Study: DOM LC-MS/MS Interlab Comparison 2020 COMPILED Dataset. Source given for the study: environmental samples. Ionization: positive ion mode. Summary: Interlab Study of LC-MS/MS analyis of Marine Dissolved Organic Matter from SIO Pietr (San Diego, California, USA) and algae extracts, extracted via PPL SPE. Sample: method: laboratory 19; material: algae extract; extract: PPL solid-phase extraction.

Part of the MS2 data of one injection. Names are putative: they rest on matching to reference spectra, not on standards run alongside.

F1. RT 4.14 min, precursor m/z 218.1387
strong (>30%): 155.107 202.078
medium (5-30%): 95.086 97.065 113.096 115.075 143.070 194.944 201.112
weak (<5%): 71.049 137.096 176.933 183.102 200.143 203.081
Ion C10H20NO4+, likely [M+NH4]+ of C10H16O4; structure open.
Fragment ions: m/z 201.112 C10H17O4+ (loss of NH3); m/z 155.107 C9H15O2+ (loss of CH5NO2); m/z 143.070 C7H11O3+ (loss of C3H9NO); m/z 115.075 C6H11O2+; m/z 113.096 C7H13O+; m/z 97.065 C6H9O+; m/z 95.086 C7H11+

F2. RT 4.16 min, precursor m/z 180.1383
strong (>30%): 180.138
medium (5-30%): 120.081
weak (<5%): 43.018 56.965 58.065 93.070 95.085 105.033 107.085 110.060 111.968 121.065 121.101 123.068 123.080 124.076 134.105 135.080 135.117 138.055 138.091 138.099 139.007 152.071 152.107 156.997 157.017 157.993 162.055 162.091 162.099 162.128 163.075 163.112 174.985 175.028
Composition C11H18NO+; not identified further.
Fragment ions: m/z 180.138 precursor; m/z 162.128 C11H16N+ (loss of H2O); m/z 152.107 C9H14NO+ (loss of C2H4); m/z 138.091 C8H12NO+ (loss of C3H6); m/z 121.065 C8H9O+ (loss of C3H9N); m/z 120.081 C8H10N+ (loss of C3H8O)

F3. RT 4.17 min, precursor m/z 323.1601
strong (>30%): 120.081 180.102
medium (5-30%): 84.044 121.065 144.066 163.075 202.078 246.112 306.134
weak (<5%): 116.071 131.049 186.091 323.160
Composition C16H23N2O5+; not identified further. Class: Carboxylic acids and derivatives.
Fragment ions: m/z 323.160 precursor; m/z 306.134 C16H20NO5+ (loss of NH3); m/z 246.112 C14H16NO3+ (loss of C2H7NO2); m/z 186.091 C12H12NO+; m/z 180.102 C10H14NO2+; m/z 163.075 C10H11O2+; m/z 144.066 C6H10NO3+; m/z 121.065 C8H9O+; m/z 120.081 C8H10N+; m/z 84.044 C4H6NO+

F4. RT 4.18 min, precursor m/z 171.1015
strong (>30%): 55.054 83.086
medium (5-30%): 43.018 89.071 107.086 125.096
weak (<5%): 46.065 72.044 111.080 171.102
Composition C9H15O3+; not identified further.
Fragment ions: m/z 171.102 precursor; m/z 107.086 C8H11+ (loss of CH2O2 + H2O); m/z 83.086 C6H11+ (loss of C3H4O3); m/z 55.054 C4H7+; m/z 43.018 C2H3O+

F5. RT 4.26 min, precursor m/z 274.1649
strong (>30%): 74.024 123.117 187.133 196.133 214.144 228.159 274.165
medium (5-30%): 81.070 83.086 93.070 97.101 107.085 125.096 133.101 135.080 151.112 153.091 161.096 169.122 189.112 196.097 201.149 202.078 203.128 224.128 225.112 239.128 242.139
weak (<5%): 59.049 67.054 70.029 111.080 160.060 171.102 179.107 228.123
Ion C13H24NO5+, likely [M+H]+ of C13H23NO5; structure open.
Fragment ions: m/z 274.165 precursor; m/z 242.139 C12H20NO4+ (loss of CH4O); m/z 239.128 C13H19O4+ (loss of H2O + NH3); m/z 228.159 C12H22NO3+ (loss of CH2O2); m/z 228.123 C11H18NO4+ (loss of C2H6O); m/z 225.112 C12H17O4+ (loss of CH7NO); m/z 224.128 C12H18NO3+ (loss of CH6O2); m/z 214.144 C11H20NO3+ (loss of C2H4O2); m/z 203.128 C10H19O4+ (loss of C3H5NO); m/z 201.149 C11H21O3+ (loss of C2H3NO2); m/z 196.133 C11H18NO2+ (loss of C2H6O3); m/z 196.097 C10H14NO3+ (loss of C3H10O2); m/z 189.112 C9H17O4+ (loss of C4H7NO); m/z 187.133 C10H19O3+ (loss of C3H5NO2); m/z 179.107 C11H15O2+ (loss of C2H9NO3); m/z 171.102 C9H15O3+; m/z 169.122 C10H17O2+; m/z 161.096 C11H13O+; m/z 160.060 C6H10NO4+; m/z 153.091 C9H13O2+; m/z 151.112 C10H15O+; m/z 135.080 C9H11O+; m/z 133.101 C10H13+; m/z 111.080 C7H11O+; m/z 107.085 C8H11+; m/z 97.101 C7H13+; m/z 93.070 C7H9+; m/z 83.086 C6H11+; m/z 81.070 C6H9+; m/z 74.024 C2H4NO2+; m/z 70.029 C3H4NO+; m/z 67.054 C5H7+; m/z 59.049 C3H7O+

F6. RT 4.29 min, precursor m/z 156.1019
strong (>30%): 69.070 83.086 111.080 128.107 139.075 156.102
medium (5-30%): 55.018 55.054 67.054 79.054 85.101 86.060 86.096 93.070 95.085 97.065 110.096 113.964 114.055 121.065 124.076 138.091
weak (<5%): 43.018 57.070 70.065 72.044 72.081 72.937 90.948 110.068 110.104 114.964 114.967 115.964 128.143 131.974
Composition C8H14NO2+; not identified further.
Fragment ions: m/z 156.102 precursor; m/z 139.075 C8H11O2+ (loss of NH3); m/z 138.091 C8H12NO+ (loss of H2O); m/z 128.107 C7H14NO+ (loss of CO); m/z 124.076 C7H10NO+ (loss of CH4O); m/z 121.065 C8H9O+ (loss of H2O + NH3); m/z 114.055 C5H8NO2+ (loss of C3H6); m/z 111.080 C7H11O+ (loss of CH3NO); m/z 110.096 C7H12N+ (loss of CH2O2); m/z 97.065 C6H9O+ (loss of C2H5NO); m/z 95.085 C7H11+ (loss of CH3NO2); m/z 93.070 C7H9+ (loss of CH5NO2); m/z 86.096 C5H12N+ (loss of C3H2O2); m/z 86.060 C4H8NO+ (loss of C4H6O); m/z 85.101 C6H13+ (loss of C2HNO2); m/z 83.086 C6H11+ (loss of C2H3NO2); m/z 79.054 C6H7+ (loss of C2H7NO2); m/z 69.070 C5H9+ (loss of C3H5NO2); m/z 67.054 C5H7+ (loss of C3H7NO2); m/z 55.054 C4H7+; m/z 55.018 C3H3O+

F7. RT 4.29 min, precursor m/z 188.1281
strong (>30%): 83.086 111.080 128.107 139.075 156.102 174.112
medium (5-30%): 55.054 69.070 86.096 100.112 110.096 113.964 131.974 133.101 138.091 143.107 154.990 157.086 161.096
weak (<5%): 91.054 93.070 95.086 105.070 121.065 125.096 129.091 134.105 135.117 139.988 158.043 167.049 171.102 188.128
Ion C9H18NO3+, likely [M+H]+ of C9H17NO3; structure open. Class: Fatty Acyls.
Fragment ions: m/z 188.128 precursor; m/z 174.112 C8H16NO3+ (loss of CH2); m/z 157.086 C8H13O3+ (loss of CH5N); m/z 156.102 C8H14NO2+ (loss of CH4O); m/z 143.107 C8H15O2+ (loss of CH3NO); m/z 139.075 C8H11O2+ (loss of CH7NO); m/z 138.091 C8H12NO+ (loss of CH6O2); m/z 128.107 C7H14NO+ (loss of C2H4O2); m/z 111.080 C7H11O+ (loss of C2H7NO2); m/z 110.096 C7H12N+ (loss of C2H6O3); m/z 100.112 C6H14N+ (loss of C3H4O3); m/z 93.070 C7H9+ (loss of C2H9NO3); m/z 86.096 C5H12N+; m/z 83.086 C6H11+; m/z 69.070 C5H9+; m/z 55.054 C4H7+
Chance of each structure for C9H17NO3 [M+H]+: methyl 8-amino-8-oxooctanoate, COC(=O)CCCCCCC(N)=O: 23%; 9-amino-9-oxononanoic acid, NC(=O)CCCCCCCC(=O)O: 4%; other: 73%

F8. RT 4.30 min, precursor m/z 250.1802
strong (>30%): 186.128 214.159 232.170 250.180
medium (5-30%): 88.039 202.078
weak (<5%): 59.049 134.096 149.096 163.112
Ion C15H24NO2+, likely [M+H]+ of C15H23NO2; structure open.
Fragment ions: m/z 250.180 precursor; m/z 232.170 C15H22NO+ (loss of H2O); m/z 214.159 C15H20N+ (loss of 2 H2O); m/z 186.128 C13H16N+ (loss of C2H8O2); m/z 134.096 C9H12N+; m/z 88.039 C3H6NO2+

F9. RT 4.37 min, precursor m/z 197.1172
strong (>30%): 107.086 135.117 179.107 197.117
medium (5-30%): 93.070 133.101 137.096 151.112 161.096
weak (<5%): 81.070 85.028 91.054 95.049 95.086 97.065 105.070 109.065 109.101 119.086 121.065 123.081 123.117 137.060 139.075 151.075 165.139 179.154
Level 2: Loliolide | C11H16O3 | [M+H]+ | CC1(C)CC(O)CC2(C)OC(=O)C=C12 Stereochemistry is not determined. Belongs to Benzofurans.
Fragment ions: m/z 197.117 precursor; m/z 179.107 C11H15O2+ (loss of H2O); m/z 161.096 C11H13O+ (loss of 2 H2O); m/z 151.112 C10H15O+ (loss of CH2O2); m/z 151.075 C9H11O2+ (loss of C2H6O); m/z 137.060 C8H9O2+ (loss of C3H8O); m/z 135.117 C10H15+ (loss of CH2O3); m/z 133.101 C10H13+ (loss of CH2O2 + H2O); m/z 121.065 C8H9O+ (loss of C3H8O2); m/z 119.086 C9H11+ (loss of C2H6O3); m/z 109.101 C8H13+ (loss of C3H4O3); m/z 109.065 C7H9O+ (loss of C4H8O2); m/z 107.086 C8H11+ (loss of C3H6O3); m/z 105.070 C8H9+ (loss of C3H8O3); m/z 95.086 C7H11+; m/z 95.049 C6H7O+; m/z 93.070 C7H9+; m/z 91.054 C7H7+; m/z 81.070 C6H9+

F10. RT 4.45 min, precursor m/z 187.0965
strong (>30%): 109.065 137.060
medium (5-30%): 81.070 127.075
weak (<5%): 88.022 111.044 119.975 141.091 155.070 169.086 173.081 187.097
Ion C9H15O4+, likely [M+H]+ of C9H14O4; structure open.
Fragment ions: m/z 187.097 precursor; m/z 155.070 C8H11O3+ (loss of CH4O); m/z 137.060 C8H9O2+ (loss of CH6O2); m/z 127.075 C7H11O2+ (loss of C2H4O2); m/z 109.065 C7H9O+ (loss of C2H6O3); m/z 81.070 C6H9+

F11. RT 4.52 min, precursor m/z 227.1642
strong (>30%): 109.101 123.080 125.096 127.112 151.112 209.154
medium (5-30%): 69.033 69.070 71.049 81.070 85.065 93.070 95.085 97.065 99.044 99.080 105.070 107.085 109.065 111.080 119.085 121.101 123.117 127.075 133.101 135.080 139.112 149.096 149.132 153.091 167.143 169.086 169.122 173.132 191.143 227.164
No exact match. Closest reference: 7-methylidene-10-oxo-4-propan-2-ylundec-5-enoic acid, C=C(C=CC(CCC(=O)O)C(C)C)CCC(C)=O ([M+H]+ 253.1798), shifted by -26.0157 (-C2H2). Likely C13H22O3, observed as [M+H]+. The link is tentative.
Fragment ions: m/z 227.164 precursor; m/z 209.154 C13H21O2+ (loss of H2O); m/z 191.143 C13H19O+ (loss of 2 H2O); m/z 173.132 C13H17+ (loss of 3 H2O); m/z 169.122 C10H17O2+ (loss of C3H6O); m/z 167.143 C11H19O+ (loss of C2H4O2); m/z 153.091 C9H13O2+ (loss of C4H10O); m/z 151.112 C10H15O+ (loss of C3H8O2); m/z 149.132 C11H17+ (loss of C2H6O3); m/z 149.096 C10H13O+ (loss of C3H10O2); m/z 139.112 C9H15O+ (loss of C4H8O2); m/z 133.101 C10H13+ (loss of C3H10O3); m/z 127.112 C8H15O+; m/z 127.075 C7H11O2+; m/z 119.085 C9H11+; m/z 111.080 C7H11O+; m/z 109.101 C8H13+; m/z 109.065 C7H9O+; m/z 107.085 C8H11+; m/z 105.070 C8H9+; m/z 99.044 C5H7O2+; m/z 97.065 C6H9O+; m/z 95.085 C7H11+; m/z 93.070 C7H9+; m/z 85.065 C5H9O+; m/z 81.070 C6H9+; m/z 71.049 C4H7O+; m/z 69.070 C5H9+

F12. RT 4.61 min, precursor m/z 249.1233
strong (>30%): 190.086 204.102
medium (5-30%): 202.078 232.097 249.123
Ion C13H17N2O3+, likely [M+H]+ of C13H16N2O3; structure open.
Fragment ions: m/z 249.123 precursor; m/z 232.097 C13H14NO3+ (loss of NH3); m/z 204.102 C12H14NO2+ (loss of CH3NO); m/z 190.086 C11H12NO2+ (loss of C2H5NO)
Chance of each structure for C13H16N2O3 [M+H]+: 2-(5-methoxy-1,3-dimethyl-2-oxoindol-3-yl)acetamide, COc1ccc2c(c1)C(C)(CC(N)=O)C(=O)N2C: 30%; other: 70%

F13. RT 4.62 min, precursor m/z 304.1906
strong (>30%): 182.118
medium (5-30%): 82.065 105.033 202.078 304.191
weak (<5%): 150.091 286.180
Composition C18H26NO3+; not identified further.
Fragment ions: m/z 304.191 precursor; m/z 182.118 C10H16NO2+; m/z 150.091 C9H12NO+; m/z 105.033 C7H5O+; m/z 82.065 C5H8N+

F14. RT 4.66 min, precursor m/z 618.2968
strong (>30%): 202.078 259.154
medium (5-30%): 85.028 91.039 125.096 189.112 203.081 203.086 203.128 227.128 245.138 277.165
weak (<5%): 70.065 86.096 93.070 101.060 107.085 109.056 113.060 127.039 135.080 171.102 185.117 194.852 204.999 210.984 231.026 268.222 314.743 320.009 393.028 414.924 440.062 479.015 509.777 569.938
Ion C25H48NO16+, likely [M+NH4]+ of C25H44O16; structure open.
Fragment ions: m/z 277.165 C13H25O6+; m/z 259.154 C13H23O5+; m/z 245.138 C12H21O5+; m/z 227.128 C12H19O4+; m/z 203.128 C10H19O4+; m/z 203.086 C16H11+; m/z 189.112 C9H17O4+; m/z 171.102 C9H15O3+; m/z 135.080 C9H11O+; m/z 93.070 C7H9+; m/z 91.039 C3H7O3+; m/z 85.028 C4H5O2+

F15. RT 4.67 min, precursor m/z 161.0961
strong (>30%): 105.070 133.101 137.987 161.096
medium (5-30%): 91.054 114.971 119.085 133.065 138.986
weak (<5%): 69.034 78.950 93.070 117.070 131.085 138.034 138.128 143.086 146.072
Composition C11H13O+; not identified further. Possibly formed in the source.
Fragment ions: m/z 161.096 precursor; m/z 143.086 C11H11+ (loss of H2O); m/z 133.101 C10H13+ (loss of CO); m/z 133.065 C9H9O+ (loss of C2H4); m/z 131.085 C10H11+ (loss of CH2O); m/z 119.085 C9H11+ (loss of C2H2O); m/z 105.070 C8H9+ (loss of C3H4O); m/z 91.054 C7H7+ (loss of C4H6O)

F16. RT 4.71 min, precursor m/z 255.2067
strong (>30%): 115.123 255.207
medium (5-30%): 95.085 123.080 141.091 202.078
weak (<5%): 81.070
Composition C14H27N2O2+; not identified further.
Fragment ions: m/z 255.207 precursor; m/z 141.091 C8H13O2+; m/z 115.123 C6H15N2+; m/z 95.085 C7H11+

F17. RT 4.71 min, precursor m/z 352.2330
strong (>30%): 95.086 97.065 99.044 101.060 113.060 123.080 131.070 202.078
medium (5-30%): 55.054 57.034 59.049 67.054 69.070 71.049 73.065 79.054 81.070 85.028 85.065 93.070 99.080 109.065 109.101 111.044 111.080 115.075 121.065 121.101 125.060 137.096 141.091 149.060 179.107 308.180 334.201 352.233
Ion C16H34NO7+, likely [M+NH4]+ of C16H30O7; structure open. Class: Organooxygen compounds.
Fragment ions: m/z 352.233 precursor; m/z 179.107 C11H15O2+; m/z 149.060 C9H9O2+; m/z 141.091 C8H13O2+; m/z 131.070 C6H11O3+; m/z 125.060 C7H9O2+; m/z 121.065 C8H9O+; m/z 115.075 C6H11O2+; m/z 113.060 C6H9O2+; m/z 111.080 C7H11O+; m/z 111.044 C6H7O2+; m/z 109.101 C8H13+; m/z 109.065 C7H9O+; m/z 101.060 C5H9O2+; m/z 99.080 C6H11O+; m/z 99.044 C5H7O2+; m/z 97.065 C6H9O+; m/z 95.086 C7H11+; m/z 93.070 C7H9+; m/z 85.065 C5H9O+; m/z 85.028 C4H5O2+; m/z 81.070 C6H9+; m/z 79.054 C6H7+; m/z 73.065 C4H9O+; m/z 71.049 C4H7O+; m/z 69.070 C5H9+; m/z 67.054 C5H7+; m/z 59.049 C3H7O+; m/z 57.034 C3H5O+; m/z 55.054 C4H7+

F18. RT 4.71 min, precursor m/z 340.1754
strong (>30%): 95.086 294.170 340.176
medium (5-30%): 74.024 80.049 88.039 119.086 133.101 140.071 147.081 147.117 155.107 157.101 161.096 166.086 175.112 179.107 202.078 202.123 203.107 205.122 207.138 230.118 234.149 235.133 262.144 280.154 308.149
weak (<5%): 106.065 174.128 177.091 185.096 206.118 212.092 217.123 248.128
Ion C17H26NO6+, likely [M+H]+ of C17H25NO6; structure open. Class: Carboxylic acids and derivatives.
Fragment ions: m/z 340.176 precursor; m/z 308.149 C16H22NO5+ (loss of CH4O); m/z 294.170 C16H24NO4+ (loss of CH2O2); m/z 280.154 C15H22NO4+ (loss of C2H4O2); m/z 262.144 C15H20NO3+ (loss of C2H6O3); m/z 248.128 C14H18NO3+ (loss of C3H8O3); m/z 235.133 C14H19O3+; m/z 234.149 C14H20NO2+; m/z 230.118 C14H16NO2+; m/z 217.123 C14H17O2+; m/z 212.092 C10H14NO4+; m/z 207.138 C13H19O2+; m/z 206.118 C12H16NO2+; m/z 205.122 C13H17O2+; m/z 203.107 C13H15O2+; m/z 202.123 C13H16NO+; m/z 185.096 C13H13O+; m/z 179.107 C11H15O2+; m/z 177.091 C11H13O2+; m/z 175.112 C12H15O+; m/z 174.128 C12H16N+; m/z 166.086 C9H12NO2+; m/z 161.096 C11H13O+; m/z 157.101 C12H13+; m/z 155.107 C9H15O2+; m/z 147.117 C11H15+; m/z 147.081 C10H11O+; m/z 140.071 C7H10NO2+; m/z 133.101 C10H13+; m/z 119.086 C9H11+; m/z 106.065 C7H8N+; m/z 95.086 C7H11+; m/z 88.039 C3H6NO2+; m/z 80.049 C5H6N+; m/z 74.024 C2H4NO2+
